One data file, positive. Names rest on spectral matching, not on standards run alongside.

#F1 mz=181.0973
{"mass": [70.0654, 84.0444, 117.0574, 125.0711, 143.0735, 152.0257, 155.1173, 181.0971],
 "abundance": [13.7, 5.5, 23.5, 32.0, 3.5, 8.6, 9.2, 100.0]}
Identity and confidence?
Composition C9H13N2O2+; not identified further. Estimated probability 0.99. Observed at 149 s.
Fragment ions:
- 181.0971 = precursor
- 125.0711 = C6H9N2O+ (loss of C3H4O)
- 117.0574 = C8H7N+•
- 84.0444 = C4H6NO+ (loss of C5H7NO)
- 70.0654 = C4H8N+

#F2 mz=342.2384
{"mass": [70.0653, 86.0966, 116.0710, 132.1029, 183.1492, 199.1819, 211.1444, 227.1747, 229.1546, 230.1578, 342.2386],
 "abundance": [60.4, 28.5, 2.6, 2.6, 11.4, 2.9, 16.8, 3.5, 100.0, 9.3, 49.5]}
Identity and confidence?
C17H31N3O4, seen as [M+H]+. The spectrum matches diprotin A, CCC(C)C(N)C(=O)N1CCCC1C(=O)NC(C(=O)O)C(C)CC (MSI level 2). Regioisomers cannot be ruled out by MS2. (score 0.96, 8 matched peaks). Observed at 150 s.
Fragment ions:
- 342.2386 = precursor
- 229.1546 = C11H21N2O3+
- 211.1444 = C11H19N2O2+
- 132.1029 = C6H14NO2+
- 116.0710 = C5H10NO2+
- 86.0966 = C5H12N+
- 70.0653 = C4H8N+

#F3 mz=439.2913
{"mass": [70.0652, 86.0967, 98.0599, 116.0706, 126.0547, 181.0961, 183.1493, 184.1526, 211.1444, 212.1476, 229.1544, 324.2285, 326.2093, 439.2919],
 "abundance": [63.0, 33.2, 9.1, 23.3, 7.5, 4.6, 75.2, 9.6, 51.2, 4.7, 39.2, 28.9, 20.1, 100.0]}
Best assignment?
Likely formula C22H38N4O5 ([M+H]+, ion C22H39N4O5+). Estimated probability 0.98. Observed at 150 s.
Fragment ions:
- 439.2919 = precursor
- 324.2285 = C17H30N3O3+
- 229.1544 = C11H21N2O3+
- 211.1444 = C11H19N2O2+
- 126.0547 = C6H8NO2+
- 116.0706 = C5H10NO2+
- 98.0599 = C5H8NO+
- 86.0967 = C5H12N+
- 70.0652 = C4H8N+
Possible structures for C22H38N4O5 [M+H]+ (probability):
- CC(C)CC(N)C(=O)N1CCCC1C(=O)N1CCCC1C(=O)NC(CC(C)C)C(=O)O: 4%
- CCC(C)C(NC(=O)C1CCCN1C(=O)C1CCCN1C(=O)C(N)CC(C)C)C(=O)O (in silico): 4%
- CCC(C)C(N)C(=O)N1CCCC1C(=O)N1CCCC1C(=O)NC(C(=O)O)C(C)CC (in silico): 3%
- CCC(C)C(N)C(=O)N1CCCC1C(=O)N1CCCC1C(=O)NC(CC(C)C)C(=O)O (in silico): 3%
- not listed: 86%

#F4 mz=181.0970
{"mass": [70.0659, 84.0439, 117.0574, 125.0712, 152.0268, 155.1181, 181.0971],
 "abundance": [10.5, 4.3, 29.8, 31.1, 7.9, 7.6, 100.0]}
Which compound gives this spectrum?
Composition C9H13N2O2+; not identified further. Estimated probability 0.99. Observed at 150 s.
Fragment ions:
- 181.0971 = precursor
- 125.0712 = C6H9N2O+ (loss of C3H4O)
- 117.0574 = C8H7N+•
- 84.0439 = C4H6NO+ (loss of C5H7NO)
- 70.0659 = C4H8N+

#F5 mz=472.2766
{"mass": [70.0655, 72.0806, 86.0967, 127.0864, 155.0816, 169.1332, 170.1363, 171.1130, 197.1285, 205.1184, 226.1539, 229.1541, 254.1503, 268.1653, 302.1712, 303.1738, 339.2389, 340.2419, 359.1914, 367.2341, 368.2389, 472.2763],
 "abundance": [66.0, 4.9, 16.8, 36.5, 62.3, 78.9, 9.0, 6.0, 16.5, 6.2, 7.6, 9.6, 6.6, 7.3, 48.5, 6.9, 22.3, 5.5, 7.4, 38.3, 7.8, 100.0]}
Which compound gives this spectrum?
Likely formula C21H37N5O7 ([M+H]+, ion C21H38N5O7+). Estimated probability 0.98. Observed at 151 s.
Fragment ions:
- 472.2763 = precursor
- 367.2341 = C18H31N4O4+
- 359.1914 = C15H27N4O6+
- 302.1712 = C13H24N3O5+
- 268.1653 = C13H22N3O3+
- 254.1503 = C12H20N3O3+
- 229.1541 = C11H21N2O3+
- 205.1184 = C8H17N2O4+
- 197.1285 = C10H17N2O2+
- 171.1130 = C8H15N2O2+
- 169.1332 = C9H17N2O+
- 155.0816 = C7H11N2O2+
- 127.0864 = C6H11N2O+
- 86.0967 = C5H12N+
- 72.0806 = C4H10N+
- 70.0655 = C4H8N+
Possible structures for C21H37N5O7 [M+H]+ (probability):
- CC(C)CC(N)C(=O)NCC(=O)N1CCCC1C(=O)NC(C(=O)NC(CO)C(=O)O)C(C)C (in silico): 8%
- CCC(C)C(N)C(=O)NCC(=O)N1CCCC1C(=O)NC(C(=O)NC(CO)C(=O)O)C(C)C (in silico): 5%
- not listed: 87%

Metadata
Organism: Burkholderia
Instrument: impact
Time: 24 h
Strain: Burkholderia ambifaria H14274
Medium: LB
Extract: solid-phase extraction
Study: Burkholderia trimethoprim LB
